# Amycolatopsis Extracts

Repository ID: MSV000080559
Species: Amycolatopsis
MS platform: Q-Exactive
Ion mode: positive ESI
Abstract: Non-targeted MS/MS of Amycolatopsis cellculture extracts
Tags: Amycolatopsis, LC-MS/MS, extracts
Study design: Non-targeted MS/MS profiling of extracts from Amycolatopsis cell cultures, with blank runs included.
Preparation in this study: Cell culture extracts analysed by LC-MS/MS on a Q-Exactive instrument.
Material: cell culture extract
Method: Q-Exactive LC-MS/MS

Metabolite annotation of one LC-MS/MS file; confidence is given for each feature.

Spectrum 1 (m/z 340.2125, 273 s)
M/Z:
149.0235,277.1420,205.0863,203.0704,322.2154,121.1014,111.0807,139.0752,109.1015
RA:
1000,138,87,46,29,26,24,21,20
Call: Likely formula C18H26O5 ([M+NH4]+, ion C18H30NO5+). Likely class: Benzene and substituted derivatives. Estimated probability 0.97.

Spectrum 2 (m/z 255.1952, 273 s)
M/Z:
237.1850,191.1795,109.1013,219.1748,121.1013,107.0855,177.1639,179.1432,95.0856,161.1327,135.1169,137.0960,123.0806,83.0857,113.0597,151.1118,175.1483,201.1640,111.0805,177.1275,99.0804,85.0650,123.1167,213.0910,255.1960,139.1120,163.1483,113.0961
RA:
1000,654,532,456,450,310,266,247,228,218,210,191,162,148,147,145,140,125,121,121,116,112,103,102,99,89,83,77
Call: Main product ions: 237.1850 C15H25O2+, 219.1748 C15H23O+, 191.1795 C14H23+, 121.1013 C9H13+, 109.1013 C8H13+, 107.0855 C8H11+. Ion formula C15H27O3+; adduct and structure open. Estimated probability 1.00.

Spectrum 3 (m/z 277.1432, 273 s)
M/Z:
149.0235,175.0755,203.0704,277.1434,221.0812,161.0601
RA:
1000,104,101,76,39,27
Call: Fragment formulas: 203.0704 C12H11O3+, 175.0755 C11H11O2+, 149.0235 C8H5O3+. Likely formula C16H20O4 ([M+H]+, ion C16H21O4+). Estimated probability 0.70.

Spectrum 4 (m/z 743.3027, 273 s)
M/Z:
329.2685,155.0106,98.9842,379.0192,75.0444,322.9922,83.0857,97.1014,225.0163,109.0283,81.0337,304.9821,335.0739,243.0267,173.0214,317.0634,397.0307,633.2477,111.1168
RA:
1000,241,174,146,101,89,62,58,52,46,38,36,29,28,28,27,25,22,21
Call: The ion is best explained as C30H52N2O17P+.

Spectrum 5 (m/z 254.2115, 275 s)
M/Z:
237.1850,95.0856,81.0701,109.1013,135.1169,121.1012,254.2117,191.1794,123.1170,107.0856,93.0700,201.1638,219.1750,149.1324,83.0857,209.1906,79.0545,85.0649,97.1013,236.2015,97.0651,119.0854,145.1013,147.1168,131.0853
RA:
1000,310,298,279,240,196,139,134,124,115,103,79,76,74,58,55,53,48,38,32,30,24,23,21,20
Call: Main product ions: 237.1850 C15H25O2+, 95.0856 C7H11+, 81.0701 C6H9+. Ion formula C15H28NO2+; adduct and structure open. Estimated probability 0.97.

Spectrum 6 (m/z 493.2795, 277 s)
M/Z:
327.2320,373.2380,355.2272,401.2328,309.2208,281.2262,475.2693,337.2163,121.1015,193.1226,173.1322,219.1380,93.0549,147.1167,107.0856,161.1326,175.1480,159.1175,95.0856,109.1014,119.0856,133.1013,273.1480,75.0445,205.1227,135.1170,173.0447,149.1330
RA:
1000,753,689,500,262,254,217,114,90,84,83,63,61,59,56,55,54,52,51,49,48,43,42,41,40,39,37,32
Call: Main product ions: 401.2328 C24H33O5+, 373.2380 C23H33O4+, 355.2272 C23H31O3+, 327.2320 C22H31O2+, 309.2208 C22H29O+, 281.2262 C21H29+. Ion formula C27H41O8+; adduct and structure open. Estimated probability 1.00.

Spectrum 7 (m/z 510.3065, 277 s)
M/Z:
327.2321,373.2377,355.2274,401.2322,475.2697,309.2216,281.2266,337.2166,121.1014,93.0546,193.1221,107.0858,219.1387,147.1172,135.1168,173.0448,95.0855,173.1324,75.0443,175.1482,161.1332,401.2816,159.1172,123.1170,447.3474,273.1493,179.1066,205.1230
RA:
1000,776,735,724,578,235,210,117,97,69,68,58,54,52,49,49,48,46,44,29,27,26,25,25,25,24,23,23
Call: Peaks explained: 401.2322 C24H33O5+, 373.2377 C23H33O4+, 327.2321 C22H31O2+. Likely formula C27H40O8 ([M+NH4]+, ion C27H44NO8+). Estimated probability 0.99.

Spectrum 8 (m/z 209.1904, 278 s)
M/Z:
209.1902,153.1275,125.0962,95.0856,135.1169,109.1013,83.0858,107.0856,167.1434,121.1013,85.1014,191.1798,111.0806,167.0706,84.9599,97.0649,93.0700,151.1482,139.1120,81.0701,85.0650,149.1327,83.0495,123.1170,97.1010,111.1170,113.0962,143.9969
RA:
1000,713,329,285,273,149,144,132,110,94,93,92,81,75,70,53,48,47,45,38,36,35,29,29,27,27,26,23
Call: Ion formula C14H25O+; adduct and structure open. Estimated probability 1.00.
Possible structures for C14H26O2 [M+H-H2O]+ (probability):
2,4,7,9-Tetramethyl-5-decyne-4,7-diol, CC(C)CC(C)(O)C#CC(C)(O)CC(C)C (0.30)
none of these (0.70)

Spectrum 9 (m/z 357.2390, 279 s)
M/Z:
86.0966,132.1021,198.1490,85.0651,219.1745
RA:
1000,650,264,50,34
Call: Assigned ions: 132.1021 C6H14NO2+, 86.0966 C5H12N+. Likely formula C18H32N2O5 ([M+H]+, ion C18H33N2O5+). Estimated probability 0.99.

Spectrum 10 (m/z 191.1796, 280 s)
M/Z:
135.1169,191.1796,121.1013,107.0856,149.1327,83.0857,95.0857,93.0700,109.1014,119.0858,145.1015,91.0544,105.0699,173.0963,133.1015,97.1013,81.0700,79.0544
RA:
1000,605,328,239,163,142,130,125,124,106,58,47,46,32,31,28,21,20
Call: Fragment formulas: 149.1327 C11H17+, 135.1169 C10H15+, 121.1013 C9H13+, 107.0856 C8H11+, 95.0857 C7H11+, 83.0857 C6H11+. Ion formula C14H23+; adduct and structure open. Estimated probability 1.00.

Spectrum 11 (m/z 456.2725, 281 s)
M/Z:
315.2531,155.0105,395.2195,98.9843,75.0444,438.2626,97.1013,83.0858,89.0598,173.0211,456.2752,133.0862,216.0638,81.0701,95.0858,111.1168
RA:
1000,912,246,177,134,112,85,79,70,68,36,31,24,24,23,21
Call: Assigned ions: 395.2195 C18H36O7P+, 315.2531 C18H35O4+, 155.0105 C3H8O5P+. Likely formula C20H42NO8P ([M+H]+, ion C20H43NO8P+). Likely class: Glycerophospholipids. Estimated probability 0.99.

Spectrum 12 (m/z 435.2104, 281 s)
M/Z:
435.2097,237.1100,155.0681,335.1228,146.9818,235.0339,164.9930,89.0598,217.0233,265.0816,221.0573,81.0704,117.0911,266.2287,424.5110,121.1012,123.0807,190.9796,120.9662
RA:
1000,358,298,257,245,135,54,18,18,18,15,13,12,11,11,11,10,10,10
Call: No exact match. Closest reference: a known compound, CCCCOCCOP(=O)(OCCOCCCC)OCCOCCC(C)O ([M+Na]+ 437.2275), shifted by -2.0157 (-H2). (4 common, 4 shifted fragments) Ion C18H37NaO8P+, neutral C18H37O8P. The link is tentative.

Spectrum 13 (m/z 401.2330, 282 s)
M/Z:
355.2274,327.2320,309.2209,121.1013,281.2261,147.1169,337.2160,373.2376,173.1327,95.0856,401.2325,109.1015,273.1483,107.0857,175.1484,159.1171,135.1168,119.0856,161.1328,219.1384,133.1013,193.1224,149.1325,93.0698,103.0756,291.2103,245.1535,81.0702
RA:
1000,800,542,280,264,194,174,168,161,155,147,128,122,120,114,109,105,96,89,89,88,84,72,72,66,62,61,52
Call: Assigned ions: 355.2274 C23H31O3+, 327.2320 C22H31O2+, 309.2209 C22H29O+, 121.1013 C9H13+. Ion formula C24H33O5+; adduct and structure open. Estimated probability 1.00.

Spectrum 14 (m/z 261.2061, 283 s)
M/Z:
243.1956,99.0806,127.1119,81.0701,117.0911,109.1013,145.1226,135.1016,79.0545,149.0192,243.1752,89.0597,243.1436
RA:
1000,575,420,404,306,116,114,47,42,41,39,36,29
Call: Fragment formulas: 243.1956 C14H27O3+, 99.0806 C6H11O+. Likely formula C14H28O4 ([M+H]+, ion C14H29O4+). Likely class: Fatty Acyls. Estimated probability 1.00.

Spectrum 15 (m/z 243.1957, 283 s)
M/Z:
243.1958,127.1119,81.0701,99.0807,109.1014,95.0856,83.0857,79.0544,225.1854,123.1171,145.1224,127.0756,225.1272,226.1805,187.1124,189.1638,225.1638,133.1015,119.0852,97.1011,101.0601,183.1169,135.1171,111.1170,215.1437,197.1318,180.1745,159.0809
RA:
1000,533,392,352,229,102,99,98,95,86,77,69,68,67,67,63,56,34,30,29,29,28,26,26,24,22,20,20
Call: Fragment formulas: 127.1119 C8H15O+, 81.0701 C6H9+. Ion formula C14H27O3+; adduct and structure open. Estimated probability 1.00.

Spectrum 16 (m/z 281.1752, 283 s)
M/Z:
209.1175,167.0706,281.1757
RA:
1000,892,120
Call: Main product ions: 209.1175 C12H17O3+, 167.0706 C9H11O3+. Ion formula C16H25O4+; adduct and structure open. Estimated probability 0.99.

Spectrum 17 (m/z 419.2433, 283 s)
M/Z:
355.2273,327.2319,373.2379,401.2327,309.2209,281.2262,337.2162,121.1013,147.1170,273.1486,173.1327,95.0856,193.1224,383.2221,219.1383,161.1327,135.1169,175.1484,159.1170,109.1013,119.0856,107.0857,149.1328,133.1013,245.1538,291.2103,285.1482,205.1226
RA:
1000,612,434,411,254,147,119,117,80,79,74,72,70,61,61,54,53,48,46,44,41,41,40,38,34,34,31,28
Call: Fragment formulas: 355.2273 C23H31O3+, 327.2319 C22H31O2+. Ion formula C24H35O6+; adduct and structure open. Estimated probability 1.00.

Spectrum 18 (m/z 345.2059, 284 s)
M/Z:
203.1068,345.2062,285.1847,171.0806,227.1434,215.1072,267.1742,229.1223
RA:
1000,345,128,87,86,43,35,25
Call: Fragment formulas: 285.1847 C19H25O2+, 227.1434 C16H19O+, 203.1068 C13H15O2+, 171.0806 C12H11O+. Likely formula C21H28O4 ([M+H]+, ion C21H29O4+). Likely class: Prenol lipids. Estimated probability 0.99.
Possible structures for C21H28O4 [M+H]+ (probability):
Methyl 15-hydroxy-7-oxodehydroabietate, COC(=O)C1(C)CCCC2(C)c3ccc(C(C)(C)O)cc3C(=O)CC12 (0.38)
COC(=O)C1(C)CCCC2(C)c3cc(OC)c(C(C)=O)cc3CCC12 (0.27)
COC(=O)C1(C)CCCC2(C)c3cc(O)c(C(C)C)cc3C(=O)CC12 (0.05)
none of these (0.30)

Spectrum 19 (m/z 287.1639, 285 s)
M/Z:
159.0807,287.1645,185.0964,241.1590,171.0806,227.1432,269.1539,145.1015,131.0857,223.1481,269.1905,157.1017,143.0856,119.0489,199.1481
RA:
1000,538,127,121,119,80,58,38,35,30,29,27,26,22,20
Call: Main product ions: 241.1590 C17H21O+, 185.0964 C13H13O+, 159.0807 C11H11O+. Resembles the [M+H]+ spectrum of 1,4a-dimethyl-9-oxo-7-propan-2-yl-3,4,10,10a-tetrahydro-2H-phenanthrene-1-carboxylic acid (CC(C)c1ccc2c(c1)C(=O)CC1C(C)(C(=O)O)CCCC21C, m/z 315.1955); the precursor differs by -C2H4. (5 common, 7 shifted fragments) Likely C18H22O3, observed as [M+H]+. The scaffold is a hypothesis.

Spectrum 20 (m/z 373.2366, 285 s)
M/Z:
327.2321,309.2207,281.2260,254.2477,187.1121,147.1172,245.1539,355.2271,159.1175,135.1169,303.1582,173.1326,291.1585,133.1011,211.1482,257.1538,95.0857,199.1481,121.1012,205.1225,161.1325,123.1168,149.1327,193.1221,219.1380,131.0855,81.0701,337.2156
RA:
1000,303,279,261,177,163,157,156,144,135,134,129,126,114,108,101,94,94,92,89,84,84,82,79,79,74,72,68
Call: Main product ions: 327.2321 C22H31O2+, 309.2207 C22H29O+, 281.2260 C21H29+, 187.1121 C13H15O+. Ion formula probably C23H33O4+. Estimated probability 0.61. May be an in-source fragment of 17.

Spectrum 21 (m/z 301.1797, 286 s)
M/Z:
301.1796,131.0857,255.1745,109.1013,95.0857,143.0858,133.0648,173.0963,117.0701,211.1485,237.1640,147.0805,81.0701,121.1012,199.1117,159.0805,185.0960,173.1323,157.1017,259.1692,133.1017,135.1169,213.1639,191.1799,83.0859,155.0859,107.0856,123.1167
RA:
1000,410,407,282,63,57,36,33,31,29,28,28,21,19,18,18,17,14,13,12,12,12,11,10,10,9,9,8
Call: Main product ions: 255.1745 C18H23O+, 143.0858 C11H11+, 133.0648 C9H9O+, 131.0857 C10H11+, 109.1013 C8H13+, 95.0857 C7H11+. Ion formula C19H25O3+; adduct and structure open. Estimated probability 1.00.

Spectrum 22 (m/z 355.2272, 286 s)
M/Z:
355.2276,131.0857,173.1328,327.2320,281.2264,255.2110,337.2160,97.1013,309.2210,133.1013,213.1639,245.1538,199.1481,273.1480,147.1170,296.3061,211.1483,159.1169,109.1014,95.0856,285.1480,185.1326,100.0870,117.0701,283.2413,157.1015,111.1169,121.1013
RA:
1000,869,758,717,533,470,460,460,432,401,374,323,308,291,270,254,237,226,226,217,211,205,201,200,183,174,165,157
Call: Assigned ions: 327.2320 C22H31O2+, 281.2264 C21H29+, 173.1328 C13H17+, 131.0857 C10H11+. Ion formula C23H31O3+; adduct and structure open. Estimated probability 0.99.
